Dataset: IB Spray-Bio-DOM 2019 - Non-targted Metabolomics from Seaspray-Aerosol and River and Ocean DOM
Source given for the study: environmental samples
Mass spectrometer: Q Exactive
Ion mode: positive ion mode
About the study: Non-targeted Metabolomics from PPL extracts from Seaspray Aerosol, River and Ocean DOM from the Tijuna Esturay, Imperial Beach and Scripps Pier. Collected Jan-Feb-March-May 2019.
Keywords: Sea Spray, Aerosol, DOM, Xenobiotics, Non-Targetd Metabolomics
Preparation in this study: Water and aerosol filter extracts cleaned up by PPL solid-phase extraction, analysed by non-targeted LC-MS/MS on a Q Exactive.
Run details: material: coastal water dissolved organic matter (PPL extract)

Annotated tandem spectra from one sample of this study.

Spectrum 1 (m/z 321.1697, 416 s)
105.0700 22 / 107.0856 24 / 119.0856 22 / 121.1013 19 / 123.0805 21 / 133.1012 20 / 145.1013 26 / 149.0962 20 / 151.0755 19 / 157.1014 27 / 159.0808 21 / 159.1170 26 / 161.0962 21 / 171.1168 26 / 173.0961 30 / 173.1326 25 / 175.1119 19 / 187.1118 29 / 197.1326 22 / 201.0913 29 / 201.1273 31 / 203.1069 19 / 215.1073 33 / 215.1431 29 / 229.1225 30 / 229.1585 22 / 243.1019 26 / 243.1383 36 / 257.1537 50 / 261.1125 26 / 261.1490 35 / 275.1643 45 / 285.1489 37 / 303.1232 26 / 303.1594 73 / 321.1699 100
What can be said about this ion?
Composition C18H25O5+; not identified further. Estimated probability 1.00.
Fragment ions: 105.0700 = C8H9+; 107.0856 = C8H11+; 119.0856 = C9H11+; 121.1013 = C9H13+; 123.0805 = C8H11O+; 133.1012 = C10H13+; 145.1013 = C11H13+; 149.0962 = C10H13O+; 151.0755 = C9H11O2+; 157.1014 = C12H13+; 159.0808 = C11H11O+; 159.1170 = C12H15+; 161.0962 = C11H13O+; 171.1168 = C13H15+; 173.0961 = C12H13O+; 173.1326 = C13H17+; 175.1119 = C12H15O+; 187.1118 = C13H15O+; 197.1326 = C15H17+; 201.0913 = C13H13O2+; 201.1273 = C14H17O+; 203.1069 = C13H15O2+; 215.1073 = C14H15O2+; 215.1431 = C15H19O+; 229.1225 = C15H17O2+ (loss of C3H8O3); 229.1585 = C16H21O+ (loss of C2H4O4); 243.1019 = C15H15O3+ (loss of C3H10O2); 243.1383 = C16H19O2+ (loss of C2H6O3); 257.1537 = C17H21O2+ (loss of CH2O2 + H2O); 261.1125 = C15H17O4+ (loss of C3H8O); 261.1490 = C16H21O3+ (loss of C2H4O2); 275.1643 = C17H23O3+ (loss of CH2O2); 285.1489 = C18H21O3+ (loss of 2 H2O); 303.1594 = C18H23O4+ (loss of H2O); 321.1699 = C18H25O5+ (precursor)

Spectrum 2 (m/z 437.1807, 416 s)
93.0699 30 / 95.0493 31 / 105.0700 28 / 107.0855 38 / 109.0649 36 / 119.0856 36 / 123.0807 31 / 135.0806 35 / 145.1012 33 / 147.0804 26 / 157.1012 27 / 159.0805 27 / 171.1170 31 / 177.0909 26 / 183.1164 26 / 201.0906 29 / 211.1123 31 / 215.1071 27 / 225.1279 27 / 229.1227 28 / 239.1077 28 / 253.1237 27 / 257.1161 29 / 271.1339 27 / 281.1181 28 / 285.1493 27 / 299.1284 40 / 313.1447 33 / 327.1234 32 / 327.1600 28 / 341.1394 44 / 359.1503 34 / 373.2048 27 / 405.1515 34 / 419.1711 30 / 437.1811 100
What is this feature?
Likely formula C22H28O9 ([M+H]+, ion C22H29O9+). Estimated probability 0.82.
Fragment ions: 93.0699 = C7H9+; 95.0493 = C6H7O+; 105.0700 = C8H9+; 107.0855 = C8H11+; 109.0649 = C7H9O+; 119.0856 = C9H11+; 123.0807 = C8H11O+; 135.0806 = C9H11O+; 145.1012 = C11H13+; 147.0804 = C10H11O+; 157.1012 = C12H13+; 159.0805 = C11H11O+; 171.1170 = C13H15+; 177.0909 = C11H13O2+; 183.1164 = C14H15+; 201.0906 = C13H13O2+; 211.1123 = C15H15O+; 215.1071 = C14H15O2+; 225.1279 = C16H17O+; 229.1227 = C15H17O2+; 239.1077 = C16H15O2+; 271.1339 = C17H19O3+; 285.1493 = C18H21O3+; 299.1284 = C18H19O4+; 313.1447 = C19H21O4+; 327.1234 = C19H19O5+; 327.1600 = C20H23O4+; 341.1394 = C20H21O5+ (loss of C2H8O4); 359.1503 = C20H23O6+ (loss of C2H6O3); 419.1711 = C22H27O8+ (loss of H2O); 437.1811 = C22H29O9+ (precursor)

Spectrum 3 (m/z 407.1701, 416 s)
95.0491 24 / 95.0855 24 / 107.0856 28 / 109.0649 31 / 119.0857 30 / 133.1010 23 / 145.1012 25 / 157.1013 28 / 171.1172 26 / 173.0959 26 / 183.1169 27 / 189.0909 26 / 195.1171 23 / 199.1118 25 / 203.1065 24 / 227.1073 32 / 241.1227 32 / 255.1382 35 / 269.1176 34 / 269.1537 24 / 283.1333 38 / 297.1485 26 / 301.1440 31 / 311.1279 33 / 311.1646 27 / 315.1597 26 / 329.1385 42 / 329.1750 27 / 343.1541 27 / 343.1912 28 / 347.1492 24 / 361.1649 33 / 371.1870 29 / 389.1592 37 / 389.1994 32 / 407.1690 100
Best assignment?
Likely formula C21H26O8 ([M+H]+, ion C21H27O8+). Estimated probability 0.75.
Fragment ions: 95.0491 = C6H7O+; 95.0855 = C7H11+; 107.0856 = C8H11+; 109.0649 = C7H9O+; 119.0857 = C9H11+; 133.1010 = C10H13+; 145.1012 = C11H13+; 157.1013 = C12H13+; 171.1172 = C13H15+; 173.0959 = C12H13O+; 183.1169 = C14H15+; 189.0909 = C12H13O2+; 195.1171 = C15H15+; 199.1118 = C14H15O+; 203.1065 = C13H15O2+; 227.1073 = C15H15O2+; 241.1227 = C16H17O2+; 255.1382 = C17H19O2+; 269.1176 = C17H17O3+; 269.1537 = C18H21O2+; 283.1333 = C18H19O3+; 297.1485 = C19H21O3+; 301.1440 = C18H21O4+; 311.1279 = C19H19O4+ (loss of C2H8O4); 311.1646 = C20H23O3+ (loss of CH4O5); 315.1597 = C19H23O4+ (loss of C2H4O4); 329.1385 = C19H21O5+ (loss of C2H6O3); 329.1750 = C20H25O4+ (loss of CH2O4); 343.1541 = C20H23O5+ (loss of CH2O2 + H2O); 347.1492 = C19H23O6+ (loss of C2H4O2); 361.1649 = C20H25O6+ (loss of CH2O2); 389.1592 = C21H25O7+ (loss of H2O); 407.1690 = C21H27O8+ (precursor)

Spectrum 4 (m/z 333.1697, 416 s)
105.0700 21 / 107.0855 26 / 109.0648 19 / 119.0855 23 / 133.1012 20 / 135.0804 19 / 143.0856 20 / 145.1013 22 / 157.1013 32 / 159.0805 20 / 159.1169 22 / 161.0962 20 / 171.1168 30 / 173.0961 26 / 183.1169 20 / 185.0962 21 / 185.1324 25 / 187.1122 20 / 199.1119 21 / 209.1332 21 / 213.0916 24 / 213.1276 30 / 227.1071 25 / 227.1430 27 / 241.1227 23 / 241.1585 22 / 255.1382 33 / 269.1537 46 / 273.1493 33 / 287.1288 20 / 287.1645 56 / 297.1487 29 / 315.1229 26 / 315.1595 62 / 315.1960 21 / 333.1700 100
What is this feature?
Composition C19H25O5+; not identified further. Estimated probability 1.00.
Fragment ions: 105.0700 = C8H9+; 107.0855 = C8H11+; 109.0648 = C7H9O+; 119.0855 = C9H11+; 133.1012 = C10H13+; 135.0804 = C9H11O+; 143.0856 = C11H11+; 145.1013 = C11H13+; 157.1013 = C12H13+; 159.0805 = C11H11O+; 159.1169 = C12H15+; 161.0962 = C11H13O+; 171.1168 = C13H15+; 173.0961 = C12H13O+; 183.1169 = C14H15+; 185.0962 = C13H13O+; 185.1324 = C14H17+; 187.1122 = C13H15O+; 199.1119 = C14H15O+; 209.1332 = C16H17+; 213.0916 = C14H13O2+; 213.1276 = C15H17O+; 227.1071 = C15H15O2+; 227.1430 = C16H19O+; 241.1227 = C16H17O2+ (loss of C3H8O3); 241.1585 = C17H21O+ (loss of C2H4O4); 255.1382 = C17H19O2+ (loss of C2H6O3); 269.1537 = C18H21O2+ (loss of CH2O2 + H2O); 273.1493 = C17H21O3+ (loss of C2H4O2); 287.1288 = C17H19O4+ (loss of C2H6O); 287.1645 = C18H23O3+ (loss of CH2O2); 297.1487 = C19H21O3+ (loss of 2 H2O); 315.1595 = C19H23O4+ (loss of H2O); 333.1700 = C19H25O5+ (precursor)

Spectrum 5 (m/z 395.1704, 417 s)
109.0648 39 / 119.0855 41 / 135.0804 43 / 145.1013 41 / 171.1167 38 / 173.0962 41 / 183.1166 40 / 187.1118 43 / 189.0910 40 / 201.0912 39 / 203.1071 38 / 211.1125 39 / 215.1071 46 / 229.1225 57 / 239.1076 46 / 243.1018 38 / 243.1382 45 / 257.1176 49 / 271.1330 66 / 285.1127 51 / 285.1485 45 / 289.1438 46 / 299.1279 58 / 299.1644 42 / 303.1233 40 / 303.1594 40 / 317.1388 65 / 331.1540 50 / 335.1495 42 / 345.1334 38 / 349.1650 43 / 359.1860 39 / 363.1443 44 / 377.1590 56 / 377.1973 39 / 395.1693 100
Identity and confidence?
Likely formula C20H26O8 ([M+H]+, ion C20H27O8+). Estimated probability 0.96.
Fragment ions: 109.0648 = C7H9O+; 119.0855 = C9H11+; 135.0804 = C9H11O+; 145.1013 = C11H13+; 171.1167 = C13H15+; 173.0962 = C12H13O+; 183.1166 = C14H15+; 187.1118 = C13H15O+; 189.0910 = C12H13O2+; 201.0912 = C13H13O2+; 203.1071 = C13H15O2+; 211.1125 = C15H15O+; 215.1071 = C14H15O2+; 229.1225 = C15H17O2+; 243.1018 = C15H15O3+; 243.1382 = C16H19O2+; 257.1176 = C16H17O3+; 271.1330 = C17H19O3+; 285.1127 = C17H17O4+; 285.1485 = C18H21O3+; 289.1438 = C17H21O4+; 299.1279 = C18H19O4+ (loss of C2H8O4); 299.1644 = C19H23O3+ (loss of CH4O5); 303.1233 = C17H19O5+ (loss of C3H8O3); 303.1594 = C18H23O4+ (loss of C2H4O4); 317.1388 = C18H21O5+ (loss of C2H6O3); 331.1540 = C19H23O5+ (loss of CH2O2 + H2O); 335.1495 = C18H23O6+ (loss of C2H4O2); 345.1334 = C19H21O6+ (loss of CH6O2); 349.1650 = C19H25O6+ (loss of CH2O2); 363.1443 = C19H23O7+ (loss of CH4O); 377.1590 = C20H25O7+ (loss of H2O); 395.1693 = C20H27O8+ (precursor)

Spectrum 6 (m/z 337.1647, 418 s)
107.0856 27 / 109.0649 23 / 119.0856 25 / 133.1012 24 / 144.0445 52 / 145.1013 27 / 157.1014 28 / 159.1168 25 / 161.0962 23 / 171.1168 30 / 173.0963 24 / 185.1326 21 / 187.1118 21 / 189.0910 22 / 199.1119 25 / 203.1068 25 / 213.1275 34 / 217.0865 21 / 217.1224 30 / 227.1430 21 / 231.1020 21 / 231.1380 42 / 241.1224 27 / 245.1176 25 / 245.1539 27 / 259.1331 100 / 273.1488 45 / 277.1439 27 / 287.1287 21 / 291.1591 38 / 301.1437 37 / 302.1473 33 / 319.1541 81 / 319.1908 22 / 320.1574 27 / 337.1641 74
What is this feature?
Likely formula C18H24O6 ([M+H]+, ion C18H25O6+). Estimated probability 0.92.
Fragment ions: 107.0856 = C8H11+; 109.0649 = C7H9O+; 119.0856 = C9H11+; 133.1012 = C10H13+; 145.1013 = C11H13+; 157.1014 = C12H13+; 159.1168 = C12H15+; 161.0962 = C11H13O+; 171.1168 = C13H15+; 173.0963 = C12H13O+; 185.1326 = C14H17+; 187.1118 = C13H15O+; 189.0910 = C12H13O2+; 199.1119 = C14H15O+; 203.1068 = C13H15O2+; 213.1275 = C15H17O+; 217.0865 = C13H13O3+; 217.1224 = C14H17O2+; 227.1430 = C16H19O+; 231.1020 = C14H15O3+; 231.1380 = C15H19O2+; 241.1224 = C16H17O2+ (loss of C2H8O4); 245.1176 = C15H17O3+ (loss of C3H8O3); 245.1539 = C16H21O2+ (loss of C2H4O4); 259.1331 = C16H19O3+ (loss of C2H6O3); 273.1488 = C17H21O3+ (loss of CH2O2 + H2O); 277.1439 = C16H21O4+ (loss of C2H4O2); 287.1287 = C17H19O4+ (loss of CH6O2); 291.1591 = C17H23O4+ (loss of CH2O2); 301.1437 = C18H21O4+ (loss of 2 H2O); 319.1541 = C18H23O5+ (loss of H2O); 337.1641 = C18H25O6+ (precursor)

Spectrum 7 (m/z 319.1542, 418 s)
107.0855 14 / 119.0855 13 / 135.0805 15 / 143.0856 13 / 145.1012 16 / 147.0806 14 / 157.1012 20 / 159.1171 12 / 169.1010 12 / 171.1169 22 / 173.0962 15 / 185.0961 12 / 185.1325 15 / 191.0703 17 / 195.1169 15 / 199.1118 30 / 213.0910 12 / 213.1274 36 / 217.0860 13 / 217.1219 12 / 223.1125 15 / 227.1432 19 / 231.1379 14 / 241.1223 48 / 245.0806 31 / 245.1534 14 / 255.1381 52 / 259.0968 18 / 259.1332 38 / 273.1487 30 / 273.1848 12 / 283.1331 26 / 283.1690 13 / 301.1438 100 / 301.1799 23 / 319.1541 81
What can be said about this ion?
Composition C18H23O5+; not identified further. Estimated probability 1.00.
Fragment ions: 107.0855 = C8H11+; 119.0855 = C9H11+; 135.0805 = C9H11O+; 143.0856 = C11H11+; 145.1012 = C11H13+; 147.0806 = C10H11O+; 157.1012 = C12H13+; 159.1171 = C12H15+; 169.1010 = C13H13+; 171.1169 = C13H15+; 173.0962 = C12H13O+; 185.0961 = C13H13O+; 185.1325 = C14H17+; 191.0703 = C11H11O3+; 195.1169 = C15H15+; 199.1118 = C14H15O+; 213.0910 = C14H13O2+; 213.1274 = C15H17O+; 217.0860 = C13H13O3+; 217.1219 = C14H17O2+; 223.1125 = C16H15O+ (loss of C2H8O4); 227.1432 = C16H19O+ (loss of C2H4O4); 231.1379 = C15H19O2+ (loss of C3H4O3); 241.1223 = C16H17O2+ (loss of C2H6O3); 245.0806 = C14H13O4+ (loss of C4H10O); 245.1534 = C16H21O2+ (loss of C2H2O3); 255.1381 = C17H19O2+ (loss of CH2O2 + H2O); 259.0968 = C15H15O4+ (loss of C3H8O); 259.1332 = C16H19O3+ (loss of C2H4O2); 273.1487 = C17H21O3+ (loss of CH2O2); 283.1331 = C18H19O3+ (loss of 2 H2O); 301.1438 = C18H21O4+ (loss of H2O); 319.1541 = C18H23O5+ (precursor)

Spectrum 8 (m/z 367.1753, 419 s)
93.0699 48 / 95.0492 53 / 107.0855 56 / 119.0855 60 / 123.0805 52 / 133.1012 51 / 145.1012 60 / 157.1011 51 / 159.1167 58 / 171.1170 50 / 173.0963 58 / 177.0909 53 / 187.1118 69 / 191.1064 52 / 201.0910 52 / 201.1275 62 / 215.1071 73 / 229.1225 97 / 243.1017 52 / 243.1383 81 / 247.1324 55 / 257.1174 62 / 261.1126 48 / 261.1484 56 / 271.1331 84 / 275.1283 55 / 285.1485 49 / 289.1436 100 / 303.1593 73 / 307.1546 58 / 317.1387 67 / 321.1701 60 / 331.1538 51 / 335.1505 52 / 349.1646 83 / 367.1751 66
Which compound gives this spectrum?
Likely formula C19H26O7 ([M+H]+, ion C19H27O7+). Estimated probability 0.94.
Fragment ions: 93.0699 = C7H9+; 95.0492 = C6H7O+; 107.0855 = C8H11+; 119.0855 = C9H11+; 123.0805 = C8H11O+; 133.1012 = C10H13+; 145.1012 = C11H13+; 157.1011 = C12H13+; 159.1167 = C12H15+; 171.1170 = C13H15+; 173.0963 = C12H13O+; 177.0909 = C11H13O2+; 187.1118 = C13H15O+; 191.1064 = C12H15O2+; 201.0910 = C13H13O2+; 201.1275 = C14H17O+; 215.1071 = C14H15O2+; 229.1225 = C15H17O2+; 243.1383 = C16H19O2+; 247.1324 = C15H19O3+; 257.1174 = C16H17O3+; 261.1126 = C15H17O4+; 261.1484 = C16H21O3+; 271.1331 = C17H19O3+ (loss of C2H8O4); 275.1283 = C16H19O4+ (loss of C3H8O3); 285.1485 = C18H21O3+ (loss of CH6O4); 289.1436 = C17H21O4+ (loss of C2H6O3); 303.1593 = C18H23O4+ (loss of CH2O2 + H2O); 307.1546 = C17H23O5+ (loss of C2H4O2); 317.1387 = C18H21O5+ (loss of CH6O2); 321.1701 = C18H25O5+ (loss of CH2O2); 331.1538 = C19H23O5+ (loss of 2 H2O); 349.1646 = C19H25O6+ (loss of H2O); 367.1751 = C19H27O7+ (precursor)

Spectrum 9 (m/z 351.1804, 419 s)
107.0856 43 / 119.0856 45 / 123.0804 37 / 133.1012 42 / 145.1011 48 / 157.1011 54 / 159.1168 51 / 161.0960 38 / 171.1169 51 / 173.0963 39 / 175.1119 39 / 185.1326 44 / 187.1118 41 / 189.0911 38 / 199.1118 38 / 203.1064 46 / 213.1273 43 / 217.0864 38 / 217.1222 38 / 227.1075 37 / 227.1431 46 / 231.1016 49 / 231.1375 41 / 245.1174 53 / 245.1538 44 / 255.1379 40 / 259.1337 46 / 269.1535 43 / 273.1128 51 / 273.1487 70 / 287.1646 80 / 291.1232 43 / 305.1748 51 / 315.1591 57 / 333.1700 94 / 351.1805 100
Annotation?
Composition C19H27O6+; not identified further. Estimated probability 1.00.
Fragment ions: 107.0856 = C8H11+; 119.0856 = C9H11+; 123.0804 = C8H11O+; 133.1012 = C10H13+; 145.1011 = C11H13+; 157.1011 = C12H13+; 159.1168 = C12H15+; 161.0960 = C11H13O+; 171.1169 = C13H15+; 173.0963 = C12H13O+; 175.1119 = C12H15O+; 185.1326 = C14H17+; 187.1118 = C13H15O+; 189.0911 = C12H13O2+; 199.1118 = C14H15O+; 203.1064 = C13H15O2+; 213.1273 = C15H17O+; 217.0864 = C13H13O3+; 217.1222 = C14H17O2+; 227.1431 = C16H19O+; 231.1016 = C14H15O3+; 231.1375 = C15H19O2+; 245.1174 = C15H17O3+; 245.1538 = C16H21O2+; 255.1379 = C17H19O2+ (loss of C2H8O4); 259.1337 = C16H19O3+ (loss of C3H8O3); 269.1535 = C18H21O2+ (loss of CH6O4); 273.1128 = C16H17O4+ (loss of C3H10O2); 273.1487 = C17H21O3+ (loss of C2H6O3); 287.1646 = C18H23O3+ (loss of CH2O2 + H2O); 291.1232 = C16H19O5+ (loss of C3H8O); 305.1748 = C18H25O4+ (loss of CH2O2); 315.1591 = C19H23O4+ (loss of 2 H2O); 333.1700 = C19H25O5+ (loss of H2O); 351.1805 = C19H27O6+ (precursor)

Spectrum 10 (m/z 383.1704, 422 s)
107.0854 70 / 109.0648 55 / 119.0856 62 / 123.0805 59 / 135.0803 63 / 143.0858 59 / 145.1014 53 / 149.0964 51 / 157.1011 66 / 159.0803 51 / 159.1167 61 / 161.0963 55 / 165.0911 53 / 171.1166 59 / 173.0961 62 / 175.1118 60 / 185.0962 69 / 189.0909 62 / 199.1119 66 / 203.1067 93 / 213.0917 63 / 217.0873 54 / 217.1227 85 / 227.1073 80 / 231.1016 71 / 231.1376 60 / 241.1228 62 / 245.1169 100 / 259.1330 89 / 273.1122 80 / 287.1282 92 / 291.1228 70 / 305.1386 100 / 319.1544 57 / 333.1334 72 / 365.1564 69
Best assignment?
Likely formula C19H26O8 ([M+H]+, ion C19H27O8+). Estimated probability 0.95.
Fragment ions: 107.0854 = C8H11+; 109.0648 = C7H9O+; 119.0856 = C9H11+; 123.0805 = C8H11O+; 135.0803 = C9H11O+; 143.0858 = C11H11+; 145.1014 = C11H13+; 149.0964 = C10H13O+; 157.1011 = C12H13+; 159.0803 = C11H11O+; 159.1167 = C12H15+; 161.0963 = C11H13O+; 165.0911 = C10H13O2+; 171.1166 = C13H15+; 173.0961 = C12H13O+; 175.1118 = C12H15O+; 185.0962 = C13H13O+; 189.0909 = C12H13O2+; 199.1119 = C14H15O+; 203.1067 = C13H15O2+; 217.1227 = C14H17O2+; 231.1016 = C14H15O3+; 231.1376 = C15H19O2+; 241.1228 = C16H17O2+; 245.1169 = C15H17O3+; 259.1330 = C16H19O3+; 273.1122 = C16H17O4+; 287.1282 = C17H19O4+ (loss of C2H8O4); 291.1228 = C16H19O5+ (loss of C3H8O3); 305.1386 = C17H21O5+ (loss of C2H6O3); 319.1544 = C18H23O5+ (loss of CH2O2 + H2O); 333.1334 = C18H21O6+ (loss of CH6O2)

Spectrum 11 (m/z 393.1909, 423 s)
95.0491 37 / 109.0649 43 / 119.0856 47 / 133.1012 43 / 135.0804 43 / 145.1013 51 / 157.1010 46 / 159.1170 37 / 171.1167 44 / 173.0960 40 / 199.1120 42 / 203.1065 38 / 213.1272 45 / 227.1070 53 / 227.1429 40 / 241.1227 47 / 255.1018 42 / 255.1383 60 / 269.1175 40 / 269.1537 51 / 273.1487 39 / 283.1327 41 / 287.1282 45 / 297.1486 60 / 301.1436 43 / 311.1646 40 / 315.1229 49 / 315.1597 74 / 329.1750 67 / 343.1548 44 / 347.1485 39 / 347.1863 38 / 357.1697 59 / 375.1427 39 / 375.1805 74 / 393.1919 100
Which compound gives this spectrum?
Likely formula C21H28O7 ([M+H]+, ion C21H29O7+). Estimated probability 0.75.
Fragment ions: 95.0491 = C6H7O+; 109.0649 = C7H9O+; 119.0856 = C9H11+; 133.1012 = C10H13+; 135.0804 = C9H11O+; 145.1013 = C11H13+; 157.1010 = C12H13+; 159.1170 = C12H15+; 171.1167 = C13H15+; 173.0960 = C12H13O+; 199.1120 = C14H15O+; 203.1065 = C13H15O2+; 213.1272 = C15H17O+; 227.1070 = C15H15O2+; 227.1429 = C16H19O+; 241.1227 = C16H17O2+; 255.1383 = C17H19O2+; 269.1537 = C18H21O2+; 273.1487 = C17H21O3+; 283.1327 = C18H19O3+; 287.1282 = C17H19O4+; 297.1486 = C19H21O3+ (loss of C2H8O4); 301.1436 = C18H21O4+ (loss of C3H8O3); 311.1646 = C20H23O3+ (loss of CH6O4); 315.1229 = C18H19O5+ (loss of C3H10O2); 315.1597 = C19H23O4+ (loss of C2H6O3); 329.1750 = C20H25O4+ (loss of CH2O2 + H2O); 343.1548 = C20H23O5+ (loss of CH6O2); 347.1485 = C19H23O6+ (loss of C2H6O); 347.1863 = C20H27O5+ (loss of CH2O2); 357.1697 = C21H25O5+ (loss of 2 H2O); 375.1805 = C21H27O6+ (loss of H2O); 393.1919 = C21H29O7+ (precursor)

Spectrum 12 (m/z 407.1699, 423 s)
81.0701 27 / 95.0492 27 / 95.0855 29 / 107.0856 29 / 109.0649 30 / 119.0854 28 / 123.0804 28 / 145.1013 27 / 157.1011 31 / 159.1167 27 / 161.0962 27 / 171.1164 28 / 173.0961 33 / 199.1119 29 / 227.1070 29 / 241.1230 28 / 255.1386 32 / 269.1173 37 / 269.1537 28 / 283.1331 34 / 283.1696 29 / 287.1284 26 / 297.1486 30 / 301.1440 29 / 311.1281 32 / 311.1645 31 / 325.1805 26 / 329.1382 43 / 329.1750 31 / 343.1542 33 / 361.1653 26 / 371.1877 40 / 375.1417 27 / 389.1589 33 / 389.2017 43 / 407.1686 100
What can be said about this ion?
Composition C21H27O8+; not identified further. May be an in-source fragment. Estimated probability 0.99.
Fragment ions: 81.0701 = C6H9+; 95.0492 = C6H7O+; 95.0855 = C7H11+; 107.0856 = C8H11+; 109.0649 = C7H9O+; 119.0854 = C9H11+; 123.0804 = C8H11O+; 145.1013 = C11H13+; 157.1011 = C12H13+; 159.1167 = C12H15+; 161.0962 = C11H13O+; 171.1164 = C13H15+; 173.0961 = C12H13O+; 199.1119 = C14H15O+; 227.1070 = C15H15O2+; 241.1230 = C16H17O2+; 255.1386 = C17H19O2+; 269.1173 = C17H17O3+; 269.1537 = C18H21O2+; 283.1331 = C18H19O3+; 283.1696 = C19H23O2+; 287.1284 = C17H19O4+; 297.1486 = C19H21O3+; 301.1440 = C18H21O4+; 311.1281 = C19H19O4+ (loss of C2H8O4); 311.1645 = C20H23O3+ (loss of CH4O5); 329.1382 = C19H21O5+ (loss of C2H6O3); 329.1750 = C20H25O4+ (loss of CH2O4); 343.1542 = C20H23O5+ (loss of CH2O2 + H2O); 361.1653 = C20H25O6+ (loss of CH2O2); 389.1589 = C21H25O7+ (loss of H2O); 407.1686 = C21H27O8+ (precursor)

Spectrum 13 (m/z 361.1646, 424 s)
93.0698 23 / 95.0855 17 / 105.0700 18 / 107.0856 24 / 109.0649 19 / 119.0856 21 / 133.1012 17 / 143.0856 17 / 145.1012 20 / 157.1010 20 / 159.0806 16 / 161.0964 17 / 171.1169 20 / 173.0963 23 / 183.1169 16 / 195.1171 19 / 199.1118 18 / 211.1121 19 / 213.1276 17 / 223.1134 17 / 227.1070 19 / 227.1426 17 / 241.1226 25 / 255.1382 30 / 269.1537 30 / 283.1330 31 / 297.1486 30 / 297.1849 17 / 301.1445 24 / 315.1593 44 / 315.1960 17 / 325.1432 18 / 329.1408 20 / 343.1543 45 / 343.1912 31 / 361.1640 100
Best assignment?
Composition C20H25O6+; not identified further. May be an in-source fragment. Estimated probability 1.00.
Fragment ions: 93.0698 = C7H9+; 95.0855 = C7H11+; 105.0700 = C8H9+; 107.0856 = C8H11+; 109.0649 = C7H9O+; 119.0856 = C9H11+; 133.1012 = C10H13+; 143.0856 = C11H11+; 145.1012 = C11H13+; 157.1010 = C12H13+; 159.0806 = C11H11O+; 161.0964 = C11H13O+; 171.1169 = C13H15+; 173.0963 = C12H13O+; 183.1169 = C14H15+; 195.1171 = C15H15+; 199.1118 = C14H15O+; 211.1121 = C15H15O+; 213.1276 = C15H17O+; 227.1070 = C15H15O2+; 227.1426 = C16H19O+; 241.1226 = C16H17O2+; 255.1382 = C17H19O2+; 269.1537 = C18H21O2+ (loss of C2H4O4); 283.1330 = C18H19O3+ (loss of C2H6O3); 297.1486 = C19H21O3+ (loss of CH2O2 + H2O); 301.1445 = C18H21O4+ (loss of C2H4O2); 315.1593 = C19H23O4+ (loss of CH2O2); 325.1432 = C20H21O4+ (loss of 2 H2O); 343.1543 = C20H23O5+ (loss of H2O); 361.1640 = C20H25O6+ (precursor)

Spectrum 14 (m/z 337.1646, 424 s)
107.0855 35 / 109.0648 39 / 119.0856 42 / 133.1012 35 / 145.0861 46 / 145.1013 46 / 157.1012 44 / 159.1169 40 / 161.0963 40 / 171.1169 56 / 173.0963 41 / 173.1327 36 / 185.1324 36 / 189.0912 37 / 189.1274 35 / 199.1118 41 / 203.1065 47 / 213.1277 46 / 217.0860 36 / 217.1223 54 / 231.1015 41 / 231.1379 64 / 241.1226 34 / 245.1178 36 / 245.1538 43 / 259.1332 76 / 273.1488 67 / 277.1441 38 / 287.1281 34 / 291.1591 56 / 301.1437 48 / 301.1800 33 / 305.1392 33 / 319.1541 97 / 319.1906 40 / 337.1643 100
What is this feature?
Likely formula C18H24O6 ([M+H]+, ion C18H25O6+). Estimated probability 0.90.
Fragment ions: 107.0855 = C8H11+; 109.0648 = C7H9O+; 119.0856 = C9H11+; 133.1012 = C10H13+; 145.0861 = C7H13O3+; 145.1013 = C11H13+; 157.1012 = C12H13+; 159.1169 = C12H15+; 161.0963 = C11H13O+; 171.1169 = C13H15+; 173.0963 = C12H13O+; 173.1327 = C13H17+; 185.1324 = C14H17+; 189.0912 = C12H13O2+; 189.1274 = C13H17O+; 199.1118 = C14H15O+; 203.1065 = C13H15O2+; 213.1277 = C15H17O+; 217.0860 = C13H13O3+; 217.1223 = C14H17O2+; 231.1015 = C14H15O3+; 231.1379 = C15H19O2+; 241.1226 = C16H17O2+ (loss of C2H8O4); 245.1178 = C15H17O3+ (loss of C3H8O3); 245.1538 = C16H21O2+ (loss of C2H4O4); 259.1332 = C16H19O3+ (loss of C2H6O3); 273.1488 = C17H21O3+ (loss of CH2O2 + H2O); 277.1441 = C16H21O4+ (loss of C2H4O2); 287.1281 = C17H19O4+ (loss of CH6O2); 291.1591 = C17H23O4+ (loss of CH2O2); 301.1437 = C18H21O4+ (loss of 2 H2O); 305.1392 = C17H21O5+ (loss of CH4O); 319.1541 = C18H23O5+ (loss of H2O); 337.1643 = C18H25O6+ (precursor)

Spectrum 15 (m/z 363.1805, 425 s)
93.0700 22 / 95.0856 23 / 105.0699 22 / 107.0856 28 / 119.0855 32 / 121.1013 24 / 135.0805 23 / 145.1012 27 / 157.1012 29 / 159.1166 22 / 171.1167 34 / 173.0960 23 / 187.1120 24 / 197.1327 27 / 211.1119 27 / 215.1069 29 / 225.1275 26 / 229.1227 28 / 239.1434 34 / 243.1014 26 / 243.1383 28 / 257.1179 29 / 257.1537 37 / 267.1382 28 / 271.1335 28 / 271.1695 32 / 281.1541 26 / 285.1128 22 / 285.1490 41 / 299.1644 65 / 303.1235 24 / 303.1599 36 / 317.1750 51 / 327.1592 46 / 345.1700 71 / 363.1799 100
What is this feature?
Composition C20H27O6+; not identified further. Estimated probability 1.00.
Fragment ions: 93.0700 = C7H9+; 95.0856 = C7H11+; 105.0699 = C8H9+; 107.0856 = C8H11+; 119.0855 = C9H11+; 121.1013 = C9H13+; 135.0805 = C9H11O+; 145.1012 = C11H13+; 157.1012 = C12H13+; 159.1166 = C12H15+; 171.1167 = C13H15+; 173.0960 = C12H13O+; 187.1120 = C13H15O+; 197.1327 = C15H17+; 211.1119 = C15H15O+; 215.1069 = C14H15O2+; 225.1275 = C16H17O+; 229.1227 = C15H17O2+; 239.1434 = C17H19O+; 243.1014 = C15H15O3+; 243.1383 = C16H19O2+; 257.1179 = C16H17O3+; 257.1537 = C17H21O2+; 267.1382 = C18H19O2+ (loss of C2H8O4); 271.1335 = C17H19O3+ (loss of C3H8O3); 271.1695 = C18H23O2+ (loss of C2H4O4); 281.1541 = C19H21O2+ (loss of CH6O4); 285.1128 = C17H17O4+ (loss of C3H10O2); 285.1490 = C18H21O3+ (loss of C2H6O3); 299.1644 = C19H23O3+ (loss of CH2O2 + H2O); 303.1235 = C17H19O5+ (loss of C3H8O); 303.1599 = C18H23O4+ (loss of C2H4O2); 317.1750 = C19H25O4+ (loss of CH2O2); 327.1592 = C20H23O4+ (loss of 2 H2O); 345.1700 = C20H25O5+ (loss of H2O); 363.1799 = C20H27O6+ (precursor)

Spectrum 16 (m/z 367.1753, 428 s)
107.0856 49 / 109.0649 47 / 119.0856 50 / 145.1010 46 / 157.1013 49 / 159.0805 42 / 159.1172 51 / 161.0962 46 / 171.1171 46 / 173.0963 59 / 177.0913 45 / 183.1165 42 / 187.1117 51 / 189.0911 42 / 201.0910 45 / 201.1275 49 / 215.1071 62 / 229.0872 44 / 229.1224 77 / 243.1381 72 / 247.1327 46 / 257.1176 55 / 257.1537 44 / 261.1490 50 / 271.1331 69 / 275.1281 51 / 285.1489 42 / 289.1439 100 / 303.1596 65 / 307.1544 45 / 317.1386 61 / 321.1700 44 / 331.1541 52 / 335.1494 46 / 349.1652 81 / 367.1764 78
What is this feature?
Composition C19H27O7+; not identified further. Estimated probability 1.00.
Fragment ions: 107.0856 = C8H11+; 109.0649 = C7H9O+; 119.0856 = C9H11+; 145.1010 = C11H13+; 157.1013 = C12H13+; 159.0805 = C11H11O+; 159.1172 = C12H15+; 161.0962 = C11H13O+; 171.1171 = C13H15+; 173.0963 = C12H13O+; 177.0913 = C11H13O2+; 183.1165 = C14H15+; 187.1117 = C13H15O+; 189.0911 = C12H13O2+; 201.0910 = C13H13O2+; 201.1275 = C14H17O+; 215.1071 = C14H15O2+; 229.1224 = C15H17O2+; 243.1381 = C16H19O2+; 247.1327 = C15H19O3+; 257.1176 = C16H17O3+; 257.1537 = C17H21O2+; 261.1490 = C16H21O3+; 271.1331 = C17H19O3+ (loss of C2H8O4); 275.1281 = C16H19O4+ (loss of C3H8O3); 285.1489 = C18H21O3+ (loss of CH6O4); 289.1439 = C17H21O4+ (loss of C2H6O3); 303.1596 = C18H23O4+ (loss of CH2O2 + H2O); 307.1544 = C17H23O5+ (loss of C2H4O2); 317.1386 = C18H21O5+ (loss of CH6O2); 321.1700 = C18H25O5+ (loss of CH2O2); 331.1541 = C19H23O5+ (loss of 2 H2O); 335.1494 = C18H23O6+ (loss of CH4O); 349.1652 = C19H25O6+ (loss of H2O); 367.1764 = C19H27O7+ (precursor)

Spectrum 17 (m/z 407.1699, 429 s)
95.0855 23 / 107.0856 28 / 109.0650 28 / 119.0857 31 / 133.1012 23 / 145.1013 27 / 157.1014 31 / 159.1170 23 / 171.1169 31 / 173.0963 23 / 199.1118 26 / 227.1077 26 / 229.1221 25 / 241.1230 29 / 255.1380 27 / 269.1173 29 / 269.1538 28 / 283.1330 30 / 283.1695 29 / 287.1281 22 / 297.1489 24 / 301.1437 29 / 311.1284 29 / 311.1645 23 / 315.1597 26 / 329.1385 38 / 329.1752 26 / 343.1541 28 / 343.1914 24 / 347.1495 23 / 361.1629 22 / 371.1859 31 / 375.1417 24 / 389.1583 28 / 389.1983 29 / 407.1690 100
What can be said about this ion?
Likely formula C21H26O8 ([M+H]+, ion C21H27O8+). Estimated probability 0.79.
Fragment ions: 95.0855 = C7H11+; 107.0856 = C8H11+; 109.0650 = C7H9O+; 119.0857 = C9H11+; 133.1012 = C10H13+; 145.1013 = C11H13+; 157.1014 = C12H13+; 159.1170 = C12H15+; 171.1169 = C13H15+; 173.0963 = C12H13O+; 199.1118 = C14H15O+; 227.1077 = C15H15O2+; 229.1221 = C15H17O2+; 241.1230 = C16H17O2+; 255.1380 = C17H19O2+; 269.1173 = C17H17O3+; 269.1538 = C18H21O2+; 283.1330 = C18H19O3+; 283.1695 = C19H23O2+; 287.1281 = C17H19O4+; 297.1489 = C19H21O3+; 301.1437 = C18H21O4+; 311.1284 = C19H19O4+ (loss of C2H8O4); 311.1645 = C20H23O3+ (loss of CH4O5); 315.1597 = C19H23O4+ (loss of C2H4O4); 329.1385 = C19H21O5+ (loss of C2H6O3); 329.1752 = C20H25O4+ (loss of CH2O4); 343.1541 = C20H23O5+ (loss of CH2O2 + H2O); 347.1495 = C19H23O6+ (loss of C2H4O2); 407.1690 = C21H27O8+ (precursor)

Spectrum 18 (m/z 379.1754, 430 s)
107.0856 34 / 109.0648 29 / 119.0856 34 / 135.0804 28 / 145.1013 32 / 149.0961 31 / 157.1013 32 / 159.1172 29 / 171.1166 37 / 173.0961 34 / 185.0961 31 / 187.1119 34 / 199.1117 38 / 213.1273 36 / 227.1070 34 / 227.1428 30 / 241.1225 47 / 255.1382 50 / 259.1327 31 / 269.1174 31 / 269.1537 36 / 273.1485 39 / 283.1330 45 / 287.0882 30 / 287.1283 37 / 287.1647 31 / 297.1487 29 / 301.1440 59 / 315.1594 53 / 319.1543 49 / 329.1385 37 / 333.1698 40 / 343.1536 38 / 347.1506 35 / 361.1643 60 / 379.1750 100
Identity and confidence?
Likely formula C20H26O7 ([M+H]+, ion C20H27O7+). Estimated probability 0.90.
Fragment ions: 107.0856 = C8H11+; 109.0648 = C7H9O+; 119.0856 = C9H11+; 135.0804 = C9H11O+; 145.1013 = C11H13+; 149.0961 = C10H13O+; 157.1013 = C12H13+; 159.1172 = C12H15+; 171.1166 = C13H15+; 173.0961 = C12H13O+; 185.0961 = C13H13O+; 187.1119 = C13H15O+; 199.1117 = C14H15O+; 213.1273 = C15H17O+; 227.1070 = C15H15O2+; 227.1428 = C16H19O+; 241.1225 = C16H17O2+; 255.1382 = C17H19O2+; 259.1327 = C16H19O3+; 269.1174 = C17H17O3+; 269.1537 = C18H21O2+; 273.1485 = C17H21O3+; 283.1330 = C18H19O3+ (loss of C2H8O4); 287.1283 = C17H19O4+ (loss of C3H8O3); 287.1647 = C18H23O3+ (loss of C2H4O4); 297.1487 = C19H21O3+ (loss of CH6O4); 301.1440 = C18H21O4+ (loss of C2H6O3); 315.1594 = C19H23O4+ (loss of CH2O2 + H2O); 319.1543 = C18H23O5+ (loss of C2H4O2); 329.1385 = C19H21O5+ (loss of CH6O2); 333.1698 = C19H25O5+ (loss of CH2O2); 343.1536 = C20H23O5+ (loss of 2 H2O); 361.1643 = C20H25O6+ (loss of H2O); 379.1750 = C20H27O7+ (precursor)
